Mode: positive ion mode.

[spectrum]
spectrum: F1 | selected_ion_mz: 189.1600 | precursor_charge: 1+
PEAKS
60.081 (44.43) C3H10N+
70.029 (12.85) C3H4NO+
72.081 (29.69) C4H10N+
74.060 (17.61) C3H8NO+
84.081 (100.00) C5H10N+
100.039 (14.77) C4H6NO2+ (C5H15N lost)
126.091 (53.03) C7H12NO+ (C2H9NO lost)
130.050 (40.09)
130.086 (61.57) C6H12NO2+ (C3H9N lost)
189.160 (29.86) C9H21N2O2+ precursor
ID: The ion is C9H21N2O2+. Likely class: Carboxylic acids and derivatives. Confidence 1.00. Retention time: 0.2 min.

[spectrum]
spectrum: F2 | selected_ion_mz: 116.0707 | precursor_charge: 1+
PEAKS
70.065 (100.00) C4H8N+ (CH2O2 lost)
71.069 (4.42)
72.081 (10.76) C4H10N+ (CO2 lost)
116.071 (27.76) C5H10NO2+ precursor
ID: The ion is C5H10NO2+. Likely class: Carboxylic acids and derivatives. Possibly formed in the source. Confidence 1.00. Retention time: 0.3 min.

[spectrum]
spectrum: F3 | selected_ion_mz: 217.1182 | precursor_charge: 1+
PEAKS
70.065 (100.00) C4H8N+
72.081 (24.29) C4H10N+
74.060 (42.07) C3H8NO+
84.044 (9.99) C4H6NO+
84.081 (13.75) C5H10N+
116.071 (95.17) C5H10NO2+
155.027 (10.30)
199.108 (7.46) C9H15N2O3+ (H2O lost)
201.033 (27.86)
217.118 (32.54) C9H17N2O4+ precursor
ID: The ion is C9H17N2O4+. Likely class: Carboxylic acids and derivatives. Confidence 1.00. Retention time: 0.3 min.

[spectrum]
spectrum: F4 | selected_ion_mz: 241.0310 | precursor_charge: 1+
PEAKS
74.006 (8.92) C2H4NS+
74.024 (36.62) C2H4NO2+
120.012 (77.39) C3H6NO2S+
122.027 (44.04) C3H8NO2S+
151.983 (100.00) C3H6NO2S2+ (C3H7NO2 lost)
153.979 (3.93)
153.999 (9.60) C3H8NO2S2+ (C3H5NO2 lost)
177.999 (6.68) C5H8NO2S2+ (CH5NO2 lost)
195.026 (8.63) C5H11N2O2S2+ (CH2O2 lost)
241.031 (30.91) C6H13N2O4S2+ precursor
ID: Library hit: Cystine; C6H12N2O4S2; [M+H]+; NC(CSSCC(N)C(=O)O)C(=O)O. Belongs to Carboxylic acids and derivatives. Retention time: 0.3 min.

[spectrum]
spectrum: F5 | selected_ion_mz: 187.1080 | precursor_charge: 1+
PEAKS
70.065 (100.00) C4H8N+
72.081 (8.49) C4H10N+
74.060 (5.50) C3H8NO+
84.081 (14.38) C5H10N+
100.039 (19.75) C4H6NO2+ (C4H9NO lost)
116.071 (39.60) C5H10NO2+ (C3H5NO lost)
126.092 (20.52) C7H12NO+ (CH3NO2 lost)
130.087 (5.84) C6H12NO2+ (C2H3NO lost)
145.061 (7.24) C5H9N2O3+ (C3H6 lost)
187.108 (21.69) C8H15N2O3+ precursor
ID: The ion is C8H15N2O3+. Possibly formed in the source. Confidence 1.00. Retention time: 0.3 min.

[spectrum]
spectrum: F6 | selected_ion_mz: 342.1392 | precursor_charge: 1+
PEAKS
69.034 (15.36) C4H5O+
85.028 (100.00) C4H5O2+
97.028 (24.30) C5H5O2+
99.044 (10.13) C5H7O2+
109.029 (6.85) C6H5O2+
112.051 (8.53)
127.039 (83.01) C6H7O3+
128.042 (5.86)
145.050 (65.48) C6H9O4+
163.060 (7.62) C6H11O5+
ID: C12H24NO10+; most likely C12H20O10 as [M+NH4]+. No structure assigned. Confidence 0.97. Retention time: 0.3 min.
Chance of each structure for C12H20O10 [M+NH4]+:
bis-fructose 2',1:2,1'-dianhydride, OCC1OC2(COC3(CO2)OC(CO)C(O)C3O)C(O)C1O (0.11)
OCC1OC(O)C(O)C(O)C1OC1OC2COC(C2O)C1O (0.10)
OCC1OC2OCC3(OCC(O)C(O)C3O)OC2C(O)C1O (0.10)
OCC1OC2OC3C(OC(CO)C(O)C3O)OC2C(O)C1O (0.10)
OCC1OC2OCC3(OC(CO)C(O)C3O)OC2C(O)C1O (0.09)
none of these (0.50)

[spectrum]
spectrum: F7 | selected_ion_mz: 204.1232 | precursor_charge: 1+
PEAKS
60.045 (6.69)
60.081 (16.96) C3H10N+ protonated trimethylamine
70.065 (3.37)
85.028 (100.00) C4H5O2+ acylcarnitine marker
86.032 (4.31)
116.071 (12.50)
144.102 (3.30) C7H14NO2+ (C2H4O2 lost)
145.050 (13.73) C6H9O4+ (C3H9N lost)
145.061 (2.16)
204.123 (35.33) C9H18NO4+ precursor
ID: C9H18NO4, seen as [M]+. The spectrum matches Acetylcarnitine, CC(=O)OC(CC(=O)O)C[N+](C)(C)C (MSI level 2). Retention time: 0.3 min.

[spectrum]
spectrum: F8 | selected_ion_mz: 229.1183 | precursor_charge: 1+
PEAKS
70.065 (63.23) C4H8N+
88.039 (23.07) C3H6NO2+
100.076 (55.43) C5H10NO+
116.071 (100.00) C5H10NO2+
142.086 (53.18) C7H12NO2+ (C3H5NO2 lost)
171.076 (39.37) C7H11N2O3+ (C3H6O lost)
184.054 (16.22)
195.077 (20.64) C9H11N2O3+ (CH6O lost)
196.061 (87.98)
213.087 (25.07) C9H13N2O4+ (CH4 lost)
ID: C10H17N2O4+; most likely C10H16N2O4 as [M+H]+. No structure assigned. Confidence 0.95. Retention time: 0.3 min.
Chance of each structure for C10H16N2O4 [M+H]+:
CC(=O)CC(N)C(=O)N1CCCC1C(=O)O (in silico) (0.13)
Hydroxyprolyl-Proline, O=C(O)C1CCCN1C(=O)C1CC(O)CN1 (0.11)
none of these (0.76)

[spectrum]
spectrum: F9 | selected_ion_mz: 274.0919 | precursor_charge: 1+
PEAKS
84.044 (15.54) C4H6NO+
97.028 (69.92) C5H5O2+
109.029 (11.83) C6H5O2+
125.071 (38.23)
130.050 (100.00) C5H8NO3+
142.050 (14.94) C6H8NO3+
192.066 (16.96) C10H10NO3+ (CH6O4 lost)
226.071 (15.48) C10H12NO5+ (CH4O2 lost)
238.071 (50.59) C11H12NO5+ (2 H2O lost)
256.081 (19.40) C11H14NO6+ (H2O lost)
ID: The ion is C11H16NO7+. Likely class: Carboxylic acids and derivatives. Confidence 0.99. Retention time: 0.3 min.
Chance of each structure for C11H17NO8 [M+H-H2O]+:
N-Fructosyl pyroglutamate, O=C(O)C1CCC(=O)N1CC1(O)OC(CO)C(O)C1O (0.12)
O=C(O)C1CCC(=O)N1CC1(O)OCC(O)C(O)C1O (0.07)
O=C(CN1C(=O)CCC1C(=O)O)C(O)C(O)C(O)CO (0.04)
none of these (0.77)

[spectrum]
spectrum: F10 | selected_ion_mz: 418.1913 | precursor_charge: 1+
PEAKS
70.065 (60.60)
85.028 (76.46) C4H5O2+
86.096 (37.13)
97.028 (80.03) C5H5O2+
116.071 (39.79)
136.076 (49.10)
143.070 (100.00) C7H11O3+
165.055 (41.06) C9H9O3+
182.081 (68.95) C9H12NO3+
185.081 (26.22) C9H13O4+
ID: The ion is C15H32NO12+. Confidence 0.99. Retention time: 0.3 min.

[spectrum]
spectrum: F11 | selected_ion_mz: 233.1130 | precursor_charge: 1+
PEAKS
72.081 (100.00) C4H10N+
86.096 (15.53) C5H12N+
88.039 (58.20) C3H6NO2+
118.086 (89.99) C5H12NO2+
127.087 (36.74) C6H11N2O+
152.071 (52.44) C8H10NO2+ (CH7NO3 lost)
173.092 (20.80) C7H13N2O3+ (C2H4O2 lost)
187.108 (88.38) C8H15N2O3+ (CH2O2 lost)
198.076 (33.45) C9H12NO4+ (H2O + NH3 lost)
233.113 (16.41) C9H17N2O5+ precursor
ID: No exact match. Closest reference: aspartylleucine, CC(C)CC(NC(=O)C(N)CC(=O)O)C(=O)O ([M+H]+ 247.1288), shifted by -14.0157 (-CH2). (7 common, 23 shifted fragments) Likely C9H16N2O5, observed as [M+H]+. Suggests one CH2 fewer (demethylated form or lower homolog). The formula is firmer than the structure. Retention time: 0.4 min.

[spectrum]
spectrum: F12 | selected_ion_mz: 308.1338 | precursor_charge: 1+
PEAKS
81.034 (21.31) C5H5O+
86.096 (42.43) C5H12N+
164.107 (44.26) C10H14NO+
210.113 (47.49) C11H16NO3+ (CH6O5 lost)
226.107 (17.02) C11H16NO4+ (CH6O4 lost)
244.118 (76.56) C11H18NO5+ (CH2O2 + H2O lost)
262.128 (50.54) C11H20NO6+ (CH2O2 lost)
272.113 (100.00) C12H18NO6+ (2 H2O lost)
290.123 (42.04) C12H20NO7+ (H2O lost)
308.134 (32.62) C12H22NO8+ precursor
ID: C12H22NO8+; most likely C12H21NO8 as [M+H]+. No structure assigned. Likely class: Carboxylic acids and derivatives. Confidence 0.98. Retention time: 0.4 min.
Chance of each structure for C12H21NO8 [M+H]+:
CC(C)CC(NC(=O)C1OC(O)C(O)C(O)C1O)C(=O)O (in silico) (0.14)
CCC(C)C(NC(=O)C1OC(O)C(O)C(O)C1O)C(=O)O (in silico) (0.03)
none of these (0.83)

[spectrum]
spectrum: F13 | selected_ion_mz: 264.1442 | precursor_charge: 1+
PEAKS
70.029 (28.10) C3H4NO+
84.081 (20.15) C5H10N+
86.096 (37.60) C5H12N+
104.053 (27.93)
150.058 (33.76)
171.077 (34.81)
200.128 (100.00) C10H18NO3+ (CH2O2 + H2O lost)
218.139 (28.17) C10H20NO4+ (CH2O2 lost)
228.123 (49.68) C11H18NO4+ (2 H2O lost)
246.134 (97.90) C11H20NO5+ (H2O lost)
ID: C11H22NO6+; most likely C11H21NO6 as [M+H]+. No structure assigned. Confidence 0.97. Retention time: 0.4 min.
Chance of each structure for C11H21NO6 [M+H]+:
CC(C)CC(NCC(=O)C(O)C(O)CO)C(=O)O (0.14)
none of these (0.86)

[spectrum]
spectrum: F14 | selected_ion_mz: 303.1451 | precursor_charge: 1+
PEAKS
72.081 (38.01) C4H10N+
88.039 (10.42) C3H6NO2+
110.071 (99.12) C5H8N3+
116.071 (11.02) C5H10NO2+
118.086 (31.57) C5H12NO2+
141.066 (18.69) C6H9N2O2+
159.076 (100.00) C6H11N2O3+
174.070 (11.87)
187.072 (41.97)
303.145 (10.70) C15H19N4O3+ precursor
ID: C15H19N4O3+; most likely C15H18N4O3 as [M+H]+. No structure assigned. Likely class: Carboxylic acids and derivatives. Confidence 0.96. Retention time: 0.4 min.
Chance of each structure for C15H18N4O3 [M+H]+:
Histidinyl-Phenylalanine, NC(Cc1cnc[nH]1)C(=O)NC(Cc1ccccc1)C(=O)O (0.23)
none of these (0.77)

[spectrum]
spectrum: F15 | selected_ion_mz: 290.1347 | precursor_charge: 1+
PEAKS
72.081 (100.00) C4H10N+
118.086 (54.44) C5H12NO2+
127.050 (25.39) C5H7N2O2+
129.102 (33.76) C6H13N2O+
136.062 (59.42)
145.061 (35.96) C5H9N2O3+
152.057 (66.02)
173.056 (32.20) C6H9N2O4+
175.108 (27.88) C7H15N2O3+
226.119 (38.40) C10H16N3O3+ (CH2O2 + H2O lost)
ID: C11H20N3O6+; most likely C11H19N3O6 as [M+H]+. No structure assigned. Confidence 0.96. Retention time: 0.4 min.
Chance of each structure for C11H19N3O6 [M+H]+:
Asp-Gly-Val, CC(C)C(NC(=O)CNC(=O)C(N)CC(=O)O)C(=O)O (0.49)
none of these (0.51)

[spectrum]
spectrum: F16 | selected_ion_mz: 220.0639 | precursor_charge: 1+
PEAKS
60.045 (99.12) C2H6NO+
70.065 (22.63) C4H8N+
86.096 (100.00) C5H12N+
87.055 (11.49)
116.071 (19.71) C5H10NO2+
128.053 (18.95) C6H10NS+ (C2H4O4 lost)
132.102 (89.06) C6H14NO2+ (C2O2S lost)
173.129 (81.05)
174.059 (96.24) C7H12NO2S+ (CH2O2 lost)
177.114 (12.67)
ID: C8H14NO4S+; most likely C8H13NO4S as [M+H]+. No structure assigned. Likely class: Carboxylic acids and derivatives. Confidence 0.76. Retention time: 0.5 min.

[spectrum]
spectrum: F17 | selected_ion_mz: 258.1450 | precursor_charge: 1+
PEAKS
70.065 (36.89) C4H8N+
84.044 (37.18) C4H6NO+
86.097 (53.76) C5H12N+
104.107 (39.40) C5H14NO+
130.087 (100.00) C6H12NO2+
157.134 (22.51) C8H17N2O+
209.092 (23.57) C10H13N2O3+ (CH7NO lost)
240.134 (28.69) C11H18N3O3+ (H2O lost)
241.118 (59.72) C11H17N2O4+ (NH3 lost)
258.145 (21.78) C11H20N3O4+ precursor
ID: C11H20N3O4+; most likely C11H19N3O4 as [M+H]+. No structure assigned. Likely class: Carboxylic acids and derivatives. Confidence 0.91. Retention time: 0.5 min.
Chance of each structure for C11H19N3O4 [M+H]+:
NC(=O)CCC(N)C(=O)N1CCCCC1C(=O)O (0.24)
none of these (0.76)

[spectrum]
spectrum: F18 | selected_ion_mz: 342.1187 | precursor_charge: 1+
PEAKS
70.065 (24.18) C4H8N+
85.028 (42.26) C4H5O2+
116.071 (33.13) C5H10NO2+
120.081 (48.56) C8H10N+
127.039 (29.35) C6H7O3+
244.097 (26.25) C14H14NO3+ (CH6O5 lost)
278.102 (59.62) C14H16NO5+ (CH2O2 + H2O lost)
296.113 (31.59) C14H18NO6+ (CH2O2 lost)
306.097 (100.00) C15H16NO6+ (2 H2O lost)
324.108 (71.88) C15H18NO7+ (H2O lost)
ID: C15H20NO8+; most likely C15H19NO8 as [M+H]+. No structure assigned. Likely class: Carboxylic acids and derivatives. Confidence 0.97. Retention time: 0.6 min.
Chance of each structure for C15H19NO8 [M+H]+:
O=C(O)C(Cc1ccccc1)NC(=O)C1OC(O)C(O)C(O)C1O (in silico) (0.15)
O=C(O)C(Cc1ccccc1)NCC(=O)C(O)C(O)C(O)C(=O)O (0.05)
none of these (0.80)

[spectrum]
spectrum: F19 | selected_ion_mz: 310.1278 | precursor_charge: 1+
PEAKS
84.045 (30.71) C4H6NO+
120.081 (22.53) C8H10N+
130.050 (15.62) C5H8NO3+
136.076 (93.51) C8H10NO+
147.044 (15.93) C9H7O2+
165.055 (100.00) C9H9O3+
182.081 (71.39) C9H12NO3+
264.123 (23.51)
292.118 (30.83) C15H18NO5+ (H2O lost)
310.128 (16.53) C15H20NO6+ precursor
ID: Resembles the [M+H]+ spectrum of alpha-Glutamyl-Tyrosine (NC(CCC(=O)O)C(=O)NC(Cc1ccc(O)cc1)C(=O)O, m/z 311.1238); the precursor differs by +CH -N. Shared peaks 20, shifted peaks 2. That gives C15H19NO6 ([M+H]+). Treat the relationship as a lead only. Retention time: 0.6 min.

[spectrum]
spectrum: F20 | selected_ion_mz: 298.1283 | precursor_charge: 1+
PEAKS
73.065 (15.43) C4H9O+
85.028 (27.88) C4H5O2+
120.081 (44.41) C8H10N+
131.058 (18.20)
132.081 (14.62) C9H10N+
216.102 (14.72) C13H14NO2+ (CH6O4 lost)
234.112 (90.72) C13H16NO3+ (CH2O2 + H2O lost)
262.107 (67.58) C14H16NO4+ (2 H2O lost)
280.118 (100.00) C14H18NO5+ (H2O lost)
281.121 (16.06)
ID: C14H20NO6+; most likely C14H19NO6 as [M+H]+. No structure assigned. Likely class: Carboxylic acids and derivatives. Confidence 0.95. Retention time: 0.6 min.
Chance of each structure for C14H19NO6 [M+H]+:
O=C(O)C(Cc1ccccc1)NCC1(O)OCC(O)C1O (0.24)
O=C(O)C(Cc1ccccc1)NCC(=O)C(O)C(O)CO (0.19)
none of these (0.57)

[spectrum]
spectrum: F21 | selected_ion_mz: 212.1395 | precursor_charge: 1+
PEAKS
69.070 (3.90) C5H9+
70.065 (32.20) C4H8N+
110.024 (2.58) C5H4NO2+
116.071 (8.92) C5H10NO2+ (C5H8N2 lost)
142.098 (7.75) C6H12N3O+ (C4H6O lost)
150.103 (2.18) C8H12N3+ (C2H6O2 lost)
166.086 (2.42) C9H12NO2+ (CH6N2 lost)
168.113 (3.24) C8H14N3O+ (C2H4O lost)
194.129 (10.08) C10H16N3O+ (H2O lost)
212.139 (100.00) C10H18N3O2+ precursor
ID: The ion is C10H18N3O2+. Confidence 0.95. Retention time: 0.6 min.

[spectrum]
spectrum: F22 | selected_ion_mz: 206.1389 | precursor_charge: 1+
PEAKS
58.066 (11.55) C3H8N+
74.024 (9.13) C2H4NO2+
76.076 (100.00) C3H10NO+
85.065 (4.56) C5H9O+
102.055 (22.00) C4H8NO2+
103.075 (4.58) C5H11O2+
120.081 (6.67)
170.118 (15.91) C9H16NO2+ (2 H2O lost)
188.128 (32.79) C9H18NO3+ (H2O lost)
206.139 (63.53) C9H20NO4+ precursor
ID: Putatively Dexpanthenol (C9H19NO4, [M+H]+): CC(C)(CO)C(O)C(=O)NCCCO. Retention time: 0.6 min.

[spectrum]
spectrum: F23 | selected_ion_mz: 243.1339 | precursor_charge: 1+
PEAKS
84.044 (85.55) C4H6NO+
84.081 (34.94) C5H10N+
86.096 (100.00) C5H12N+
127.050 (14.67) C5H7N2O2+
129.066 (42.02) C5H9N2O2+
132.102 (52.83) C6H14NO2+
196.145 (65.19)
197.129 (89.45) C10H17N2O2+ (CH2O2 lost)
197.148 (15.00)
225.160 (40.48)
ID: The ion is C11H19N2O4+. Likely class: Carboxylic acids and derivatives. Confidence 1.00. Retention time: 0.6 min.

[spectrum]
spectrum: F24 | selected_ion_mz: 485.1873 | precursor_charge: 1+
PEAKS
70.065 (79.98) C4H8N+
71.069 (3.06)
84.044 (6.16) C4H6NO+
148.061 (2.69)
227.102 (4.44) C10H15N2O4+
245.113 (100.00) C10H17N2O5+
246.116 (11.41)
338.136 (2.00)
ID: The ion is C20H29N4O10+. Confidence 0.99. Retention time: 0.7 min.

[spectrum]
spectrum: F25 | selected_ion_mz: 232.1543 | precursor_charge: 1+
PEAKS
60.081 (11.33) C3H10N+
74.060 (3.79)
85.028 (100.00) C4H5O2+
86.032 (4.83)
86.096 (39.70) C5H12N+
87.100 (4.00)
173.081 (18.38) C8H13O4+ (C3H9N lost)
232.154 (41.99) C11H22NO4+ precursor
ID: CAR 4:0, C11H21NO4, [M+H]+; acylcarnitine by its class-specific fragments. Retention time: 0.7 min.

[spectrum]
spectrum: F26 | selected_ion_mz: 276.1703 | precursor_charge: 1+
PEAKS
84.081 (28.81) C5H10N+
91.054 (10.61) C7H7+
120.081 (20.39) C8H10N+
175.087 (18.55) C10H11N2O+
201.033 (25.17)
218.060 (12.07)
231.149 (16.87) C14H19N2O+ (CH3NO lost)
259.144 (100.00) C15H19N2O2+ (NH3 lost)
260.148 (17.15)
276.171 (82.13) C15H22N3O2+ precursor
ID: The ion is C15H22N3O2+. Likely class: Carboxylic acids and derivatives. Confidence 1.00. Retention time: 0.7 min.
Chance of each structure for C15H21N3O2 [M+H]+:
3-(4-aminobutyl)-6-benzylpiperazine-2,5-dione, NCCCCC1NC(=O)C(Cc2ccccc2)NC1=O (0.41)
none of these (0.59)

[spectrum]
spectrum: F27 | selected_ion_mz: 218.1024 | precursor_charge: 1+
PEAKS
71.049 (10.14) C4H7O+
72.081 (9.38) C4H10N+
84.044 (34.72) C4H6NO+
86.060 (9.75) C4H8NO+
86.097 (5.62) C5H12N+
102.055 (27.27) C4H8NO2+
130.050 (100.00) C5H8NO3+ (C4H8O2 lost)
131.053 (7.07)
148.061 (57.96) C5H10NO4+ (C4H6O lost)
176.972 (5.55)
ID: C9H16NO5+; most likely C9H15NO5 as [M+H]+. No structure assigned. Likely class: Carboxylic acids and derivatives. Confidence 0.97. Retention time: 0.8 min.
Chance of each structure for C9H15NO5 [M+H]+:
2-(butanoylamino)pentanedioic acid, CCCC(=O)NC(CCC(=O)O)C(=O)O (0.43)
none of these (0.57)

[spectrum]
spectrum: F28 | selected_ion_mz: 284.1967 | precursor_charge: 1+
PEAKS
81.045 (23.89) C4H5N2+
107.060 (16.60) C6H7N2+
124.087 (32.54) C6H10N3+
125.071 (31.57) C6H9N2O+
142.098 (35.21) C6H12N3O+
248.176 (15.53) C14H22N3O+ (2 H2O lost)
249.087 (18.38)
266.186 (100.00) C14H24N3O2+ (H2O lost)
267.190 (19.17)
284.197 (75.10) C14H26N3O3+ precursor
ID: C14H26N3O3+; most likely C14H25N3O3 as [M+H]+. No structure assigned. Confidence 0.88. Retention time: 0.8 min.
Chance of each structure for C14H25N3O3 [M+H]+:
CCCCCC(O)CC(=O)NC(CO)Cc1cnc[nH]1 (in silico) (0.06)
O=C(CCCCCCCO)NC(CO)Cc1cnc[nH]1 (in silico) (0.03)
CCC(O)CCCCC(=O)NC(CO)Cc1cnc[nH]1 (in silico) (0.03)
none of these (0.88)

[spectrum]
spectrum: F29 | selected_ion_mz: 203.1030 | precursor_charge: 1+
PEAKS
69.070 (9.68) C5H9+
72.081 (4.94) C4H10N+
85.028 (8.28) C4H5O2+
86.097 (6.36) C5H12N+
96.081 (9.41) C6H10N+
101.035 (10.68) C3H5N2O2+
132.102 (5.33) C6H14NO2+ (C2HNO2 lost)
157.097 (100.00) C7H13N2O2+ (CH2O2 lost)
158.101 (7.28)
203.103 (59.23) C8H15N2O4+ precursor
ID: C8H15N2O4+; most likely C8H14N2O4 as [M+H]+. No structure assigned. Likely class: Carboxylic acids and derivatives. Confidence 0.97. Retention time: 0.8 min.
Chance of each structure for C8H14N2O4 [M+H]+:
CCC(C)C(NC(=O)C(N)=O)C(=O)O (in silico) (0.08)
CC(C)CC(NC(=O)C(N)=O)C(=O)O (in silico) (0.04)
none of these (0.88)

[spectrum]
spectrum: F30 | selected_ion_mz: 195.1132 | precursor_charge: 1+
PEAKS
70.065 (43.31) C4H8N+
71.069 (2.03)
73.029 (1.20)
89.060 (5.36)
98.060 (11.63) C5H8NO+ (C5H7NO lost)
121.029 (2.75) C7H5O2+ (C3H10N2 lost)
125.964 (1.01)
131.951 (1.43)
172.978 (1.40)
195.113 (100.00) C10H15N2O2+ precursor
ID: C10H15N2O2+; most likely C10H14N2O2 as [M+H]+. No structure assigned. Confidence 0.93. Retention time: 0.9 min.
Chance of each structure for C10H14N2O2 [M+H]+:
O=C1C2CCCN2C(=O)C2CCCN12 (0.50)
C=CCC1NC(=O)C2CCCN2C1=O (0.04)
O=C1NC2(CCC2)C(=O)N2CCCC12 (0.03)
none of these (0.43)

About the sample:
Organism or sample type: Homo sapiens
Instrument: Q Exactive
Preparation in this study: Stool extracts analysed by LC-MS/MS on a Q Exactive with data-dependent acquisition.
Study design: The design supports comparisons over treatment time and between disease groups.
Material: feces
Clinical group: Crohn's disease
Time: week 2
Data set: Untargeted Metabolomics Samples UCSD
Accession: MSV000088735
